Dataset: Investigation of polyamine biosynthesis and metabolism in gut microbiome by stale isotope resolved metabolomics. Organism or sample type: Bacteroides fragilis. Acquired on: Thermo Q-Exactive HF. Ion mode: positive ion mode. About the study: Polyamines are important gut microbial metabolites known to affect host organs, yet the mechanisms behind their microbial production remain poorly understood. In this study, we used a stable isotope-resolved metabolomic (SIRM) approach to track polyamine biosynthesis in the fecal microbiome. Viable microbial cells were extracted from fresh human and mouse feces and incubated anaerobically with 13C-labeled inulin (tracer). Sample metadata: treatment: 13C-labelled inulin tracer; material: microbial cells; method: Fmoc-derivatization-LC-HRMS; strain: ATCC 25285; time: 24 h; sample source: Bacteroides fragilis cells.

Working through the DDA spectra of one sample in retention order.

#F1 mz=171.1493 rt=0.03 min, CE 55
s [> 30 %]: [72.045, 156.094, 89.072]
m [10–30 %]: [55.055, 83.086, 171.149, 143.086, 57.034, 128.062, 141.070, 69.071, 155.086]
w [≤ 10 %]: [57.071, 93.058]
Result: Likely formula C9H18N2O ([M+H]+, ion C9H19N2O+). Confidence 0.93.
Peak assignments: 171.149 C9H19N2O+ precursor; 89.072 C3H9N2O+ (C6H10 lost); 83.086 C6H11+ (C3H8N2O lost); 72.045 C3H6NO+ (C6H13N lost); 69.071 C5H9+; 57.071 C4H9+; 57.034 C3H5O+; 55.055 C4H7+
Chance of each structure for C9H18N2O [M+H]+: 19% 3-Cyclohexyl-1,1-dimethylurea, CN(C)C(=O)NC1CCCCC1; 81% other

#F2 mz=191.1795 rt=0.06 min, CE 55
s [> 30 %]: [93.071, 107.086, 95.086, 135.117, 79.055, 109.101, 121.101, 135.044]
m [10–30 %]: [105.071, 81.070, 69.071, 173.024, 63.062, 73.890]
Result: Composition C14H23+; not identified further. Confidence 1.00.
Peak assignments: 135.117 C10H15+ (C4H8 lost); 121.101 C9H13+ (C5H10 lost); 109.101 C8H13+ (C6H10 lost); 107.086 C8H11+ (C6H12 lost); 105.071 C8H9+ (C6H14 lost); 95.086 C7H11+ (C7H12 lost); 93.071 C7H9+ (C7H14 lost); 81.070 C6H9+; 79.055 C6H7+; 69.071 C5H9+

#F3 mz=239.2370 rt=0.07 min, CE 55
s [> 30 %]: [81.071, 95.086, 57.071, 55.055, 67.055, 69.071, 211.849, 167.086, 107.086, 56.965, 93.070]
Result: Composition C16H31O+; not identified further. Confidence 1.00.
Peak assignments: 107.086 C8H11+; 95.086 C7H11+; 93.070 C7H9+; 81.071 C6H9+; 69.071 C5H9+; 67.055 C5H7+; 57.071 C4H9+; 55.055 C4H7+

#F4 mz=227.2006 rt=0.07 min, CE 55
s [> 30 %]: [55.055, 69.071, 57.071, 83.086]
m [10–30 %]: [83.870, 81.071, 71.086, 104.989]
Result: Likely formula C14H26O2 ([M+H]+, ion C14H27O2+). Class: Fatty Acyls. Confidence 0.95.
Peak assignments: 83.086 C6H11+; 81.071 C6H9+; 71.086 C5H11+; 69.071 C5H9+; 57.071 C4H9+; 55.055 C4H7+

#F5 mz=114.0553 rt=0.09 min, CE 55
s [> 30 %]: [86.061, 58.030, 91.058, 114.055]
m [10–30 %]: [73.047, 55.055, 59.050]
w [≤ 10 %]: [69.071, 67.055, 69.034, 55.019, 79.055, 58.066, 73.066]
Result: Composition C5H8NO2+; not identified further. Confidence 0.98.
Peak assignments: 114.055 C5H8NO2+ precursor; 86.061 C4H8NO+ (CO lost); 69.034 C4H5O+ (CH3NO lost); 59.050 C3H7O+ (C2HNO lost); 58.066 C3H8N+ (C2O2 lost); 58.030 C2H4NO+ (C3H4O lost); 55.055 C4H7+ (CHNO2 lost); 55.019 C3H3O+ (C2H5NO lost)
Chance of each structure: 18% 4-(methylamino)-4-oxobutanoic acid, CNC(=O)CCC(=O)O as [M+H-H2O]+; 6% N-Methylsuccinimide, CN1C(=O)CCC1=O as [M+H]+; 76% other

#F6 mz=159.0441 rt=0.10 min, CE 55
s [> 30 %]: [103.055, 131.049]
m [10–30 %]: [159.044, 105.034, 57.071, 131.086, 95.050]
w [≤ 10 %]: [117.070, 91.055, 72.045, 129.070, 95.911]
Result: Composition C10H7O2+; not identified further. Confidence 1.00.
Peak assignments: 159.044 C10H7O2+ precursor; 131.049 C9H7O+ (CO lost); 105.034 C7H5O+ (C3H2O lost); 103.055 C8H7+ (C2O2 lost)
Chance of each structure for C10H6O2 [M+H]+: 30% 1,4-Naphthoquinone, O=C1C=CC(=O)c2ccccc21; 21% 1,2-Naphthoquinone, O=C1C=Cc2ccccc2C1=O; 3% 3-methylideneindene-1,2-dione, C=C1C(=O)C(=O)c2ccccc21; 46% other

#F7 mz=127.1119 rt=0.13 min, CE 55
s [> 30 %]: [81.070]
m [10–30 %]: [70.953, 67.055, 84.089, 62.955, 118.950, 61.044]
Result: Composition C8H15O+; not identified further. Confidence 0.97.
Peak assignments: 81.070 C6H9+ (C2H6O lost); 67.055 C5H7+ (C3H8O lost)
Chance of each structure for C8H14O [M+H]+: 12% 1-Cyclohexylethanone, CC(=O)C1CCCCC1; 5% 2-Cyclohexene-1-ethanol, OCCC1C=CCCC1; 83% other

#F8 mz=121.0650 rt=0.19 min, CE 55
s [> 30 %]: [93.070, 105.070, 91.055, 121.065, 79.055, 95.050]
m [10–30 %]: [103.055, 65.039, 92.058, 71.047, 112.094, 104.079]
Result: Composition C8H9O+; not identified further. Class: Benzene and substituted derivatives. Confidence 1.00.
Peak assignments: 121.065 C8H9O+ precursor; 103.055 C8H7+ (H2O lost); 95.050 C6H7O+ (C2H2 lost); 93.070 C7H9+ (CO lost); 91.055 C7H7+ (CH2O lost); 79.055 C6H7+ (C2H2O lost); 65.039 C5H5+ (C3H4O lost)

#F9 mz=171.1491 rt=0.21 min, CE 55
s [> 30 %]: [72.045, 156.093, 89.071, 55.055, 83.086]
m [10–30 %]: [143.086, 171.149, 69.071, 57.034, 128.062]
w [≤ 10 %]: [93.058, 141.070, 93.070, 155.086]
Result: Likely formula C9H18N2O ([M+H]+, ion C9H19N2O+). Confidence 0.92.
Peak assignments: 171.149 C9H19N2O+ precursor; 93.070 C7H9+ (C2H10N2O lost); 89.071 C3H9N2O+ (C6H10 lost); 83.086 C6H11+ (C3H8N2O lost); 72.045 C3H6NO+ (C6H13N lost); 69.071 C5H9+; 57.034 C3H5O+; 55.055 C4H7+
Chance of each structure for C9H18N2O [M+H]+: 19% 3-Cyclohexyl-1,1-dimethylurea, CN(C)C(=O)NC1CCCCC1; 81% other

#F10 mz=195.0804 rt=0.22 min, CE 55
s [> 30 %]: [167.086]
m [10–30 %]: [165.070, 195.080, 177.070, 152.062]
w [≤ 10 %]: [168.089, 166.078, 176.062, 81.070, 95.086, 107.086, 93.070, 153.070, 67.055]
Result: Composition C14H11O+; not identified further. Confidence 1.00.
Peak assignments: 195.080 C14H11O+ precursor; 177.070 C14H9+ (H2O lost); 167.086 C13H11+ (CO lost); 165.070 C13H9+ (CH2O lost); 152.062 C12H8+•

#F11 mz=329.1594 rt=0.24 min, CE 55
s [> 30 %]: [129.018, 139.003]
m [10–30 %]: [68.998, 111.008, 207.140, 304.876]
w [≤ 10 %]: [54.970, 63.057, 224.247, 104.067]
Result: Composition C16H25O7+; not identified further. Class: Carboxylic acids and derivatives. Confidence 0.99.
Peak assignments: 129.018 C5H5O4+; 111.008 C5H3O3+; 68.998 C3HO2+
Chance of each structure for C16H26O8 [M+H-H2O]+: 10% CCCCCCCCOC(=O)CC(O)(CC(=O)OC(C)=O)C(=O)O; 9% CCCCOC(=O)CC(O)(CC(=O)OCCCC)C(=O)OC(C)=O; 9% CCCCOC(=O)CC(O)(CC(=O)OC(C)=O)C(=O)OCCCC; 5% 3-acetyloxycarbonyl-3-hydroxy-5-octoxy-5-oxopentanoic acid, CCCCCCCCOC(=O)CC(O)(CC(=O)O)C(=O)OC(C)=O; 5% CCCCC(CC)COC(=O)CC(O)(CC(=O)OC(C)=O)C(=O)O; 62% other

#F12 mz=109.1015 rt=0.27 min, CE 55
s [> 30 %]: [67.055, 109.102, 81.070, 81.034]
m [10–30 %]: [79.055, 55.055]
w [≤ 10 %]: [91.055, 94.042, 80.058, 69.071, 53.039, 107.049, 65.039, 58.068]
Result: Composition C8H13+; not identified further. Confidence 1.00.
Peak assignments: 109.102 C8H13+ precursor; 81.070 C6H9+ (C2H4 lost); 79.055 C6H7+ (C2H6 lost); 69.071 C5H9+ (C3H4 lost); 67.055 C5H7+ (C3H6 lost); 65.039 C5H5+ (C3H8 lost); 55.055 C4H7+ (C4H6 lost); 53.039 C4H5+ (C4H8 lost)

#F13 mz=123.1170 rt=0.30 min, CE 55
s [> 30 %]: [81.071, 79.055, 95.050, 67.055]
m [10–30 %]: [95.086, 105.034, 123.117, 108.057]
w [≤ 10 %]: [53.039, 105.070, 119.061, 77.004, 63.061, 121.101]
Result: Composition C9H15+; not identified further. Confidence 1.00.
Peak assignments: 123.117 C9H15+ precursor; 95.086 C7H11+ (C2H4 lost); 81.071 C6H9+ (C3H6 lost); 79.055 C6H7+ (C3H8 lost); 67.055 C5H7+ (C4H8 lost); 53.039 C4H5+ (C5H10 lost)

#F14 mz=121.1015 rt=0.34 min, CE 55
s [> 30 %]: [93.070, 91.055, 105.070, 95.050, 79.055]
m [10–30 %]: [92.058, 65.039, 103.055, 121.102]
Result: Composition C9H13+; not identified further. Confidence 1.00.
Peak assignments: 121.102 C9H13+ precursor; 105.070 C8H9+ (CH4 lost); 93.070 C7H9+ (C2H4 lost); 91.055 C7H7+ (C2H6 lost); 79.055 C6H7+ (C3H6 lost); 65.039 C5H5+ (C4H8 lost)
Chance of each structure for C9H14O [M+H-H2O]+: 12% 2-methylocta-3,5,7-trien-2-ol, C=CC=CC=CC(C)(C)O; 9% nona-3,5,7-trien-2-ol, CC=CC=CC=CC(C)O; 4% 2,6-dimethylhept-5-en-3-yn-2-ol, CC(C)=CC#CC(C)(C)O; 75% other

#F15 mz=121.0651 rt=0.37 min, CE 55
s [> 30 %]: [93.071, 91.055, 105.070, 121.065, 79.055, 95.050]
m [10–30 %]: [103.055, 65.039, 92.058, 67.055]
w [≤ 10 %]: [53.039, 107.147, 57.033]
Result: Composition C8H9O+; not identified further. Class: Benzene and substituted derivatives. Confidence 1.00.
Peak assignments: 121.065 C8H9O+ precursor; 103.055 C8H7+ (H2O lost); 95.050 C6H7O+ (C2H2 lost); 93.071 C7H9+ (CO lost); 91.055 C7H7+ (CH2O lost); 79.055 C6H7+ (C2H2O lost); 67.055 C5H7+ (C3H2O lost); 65.039 C5H5+ (C3H4O lost); 57.033 C3H5O+ (C5H4 lost); 53.039 C4H5+ (C4H4O lost)

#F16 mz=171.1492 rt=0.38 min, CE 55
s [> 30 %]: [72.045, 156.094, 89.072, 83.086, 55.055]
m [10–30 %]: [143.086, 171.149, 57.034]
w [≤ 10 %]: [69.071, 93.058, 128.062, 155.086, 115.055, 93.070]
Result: Likely formula C9H18N2O ([M+H]+, ion C9H19N2O+). Confidence 0.92.
Peak assignments: 171.149 C9H19N2O+ precursor; 93.070 C7H9+ (C2H10N2O lost); 89.072 C3H9N2O+ (C6H10 lost); 83.086 C6H11+ (C3H8N2O lost); 72.045 C3H6NO+ (C6H13N lost); 69.071 C5H9+; 57.034 C3H5O+; 55.055 C4H7+
Chance of each structure for C9H18N2O [M+H]+: 24% 3-Cyclohexyl-1,1-dimethylurea, CN(C)C(=O)NC1CCCCC1; 76% other

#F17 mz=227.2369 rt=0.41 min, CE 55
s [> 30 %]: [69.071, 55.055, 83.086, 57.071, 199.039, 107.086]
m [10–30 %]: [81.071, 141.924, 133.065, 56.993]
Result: Composition C15H31O+; not identified further. Confidence 1.00.
Peak assignments: 83.086 C6H11+; 81.071 C6H9+; 69.071 C5H9+; 57.071 C4H9+; 55.055 C4H7+

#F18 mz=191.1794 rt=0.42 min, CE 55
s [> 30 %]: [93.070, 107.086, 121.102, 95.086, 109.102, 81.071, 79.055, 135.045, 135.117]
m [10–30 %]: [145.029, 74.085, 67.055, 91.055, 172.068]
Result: Composition C14H23+; not identified further. Confidence 1.00.
Peak assignments: 135.117 C10H15+ (C4H8 lost); 121.102 C9H13+ (C5H10 lost); 109.102 C8H13+ (C6H10 lost); 107.086 C8H11+ (C6H12 lost); 95.086 C7H11+ (C7H12 lost); 93.070 C7H9+ (C7H14 lost); 91.055 C7H7+; 81.071 C6H9+; 79.055 C6H7+; 67.055 C5H7+

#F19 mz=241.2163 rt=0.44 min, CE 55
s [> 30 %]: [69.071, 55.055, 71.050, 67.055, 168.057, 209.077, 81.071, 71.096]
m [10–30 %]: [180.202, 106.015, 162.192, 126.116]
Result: Composition C15H29O2+; not identified further. Confidence 0.99.
Peak assignments: 81.071 C6H9+; 71.050 C4H7O+; 69.071 C5H9+; 67.055 C5H7+; 55.055 C4H7+
Chance of each structure for C15H28O2 [M+H]+: 19% Cyclopentadecanolide, O=C1CCCCCCCCCCCCCCO1; 4% tridec-10-en-2-yl acetate, CCC=CCCCCCCCC(C)OC(C)=O; 77% other

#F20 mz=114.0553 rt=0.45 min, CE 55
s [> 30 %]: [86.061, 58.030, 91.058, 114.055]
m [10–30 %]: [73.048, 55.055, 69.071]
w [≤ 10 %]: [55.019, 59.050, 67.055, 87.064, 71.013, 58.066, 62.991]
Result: Composition C5H8NO2+; not identified further. Confidence 0.98.
Peak assignments: 114.055 C5H8NO2+ precursor; 86.061 C4H8NO+ (CO lost); 71.013 C3H3O2+ (C2H5N lost); 59.050 C3H7O+ (C2HNO lost); 58.030 C2H4NO+ (C3H4O lost); 55.055 C4H7+ (CHNO2 lost); 55.019 C3H3O+ (C2H5NO lost)
Chance of each structure: 18% 4-(methylamino)-4-oxobutanoic acid, CNC(=O)CCC(=O)O as [M+H-H2O]+; 6% N-Methylsuccinimide, CN1C(=O)CCC1=O as [M+H]+; 76% other
